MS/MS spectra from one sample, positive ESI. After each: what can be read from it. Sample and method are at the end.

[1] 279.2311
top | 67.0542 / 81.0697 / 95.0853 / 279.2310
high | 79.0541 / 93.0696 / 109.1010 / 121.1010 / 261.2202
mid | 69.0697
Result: The ion is C18H31O2+. Likely class: Fatty Acyls. It comes off at 6.9 min.
Peaks: 67.0542 C5H7+; 69.0697 C5H9+; 79.0541 C6H7+; 81.0697 C6H9+; 93.0696 C7H9+; 95.0853 C7H11+; 109.1010 C8H13+; 121.1010 C9H13+; 261.2202 C18H29O+ loss of H2O; 279.2310 precursor

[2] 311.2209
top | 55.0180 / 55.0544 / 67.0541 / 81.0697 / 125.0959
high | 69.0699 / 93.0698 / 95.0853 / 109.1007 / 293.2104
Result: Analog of FA 18:4;O; mass difference +18.0106, +H2O. That gives C18H31O4+. The formula is firmer than the structure. It comes off at 6.8 min.
Peaks: 55.0180 C3H3O+; 55.0544 C4H7+; 67.0541 C5H7+; 69.0699 C5H9+; 81.0697 C6H9+; 93.0698 C7H9+; 95.0853 C7H11+; 109.1007 C8H13+; 125.0959 C8H13O+; 293.2104 C18H29O3+ loss of H2O

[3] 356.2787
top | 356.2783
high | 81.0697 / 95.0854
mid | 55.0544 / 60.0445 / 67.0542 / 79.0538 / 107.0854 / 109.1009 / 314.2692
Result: The ion is C20H38NO4+. It comes off at 6.9 min.
Peaks: 55.0544 C4H7+; 60.0445 C2H6NO+; 67.0542 C5H7+; 79.0538 C6H7+; 81.0697 C6H9+; 95.0854 C7H11+; 107.0854 C8H11+; 109.1009 C8H13+; 314.2692 C18H36NO3+ loss of C2H2O; 356.2783 precursor

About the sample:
Organism: Mus musculus
MS platform: Q Exactive
Run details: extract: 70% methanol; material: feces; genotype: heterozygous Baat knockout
Title: BAAT knockout mouse metabolome
MassIVE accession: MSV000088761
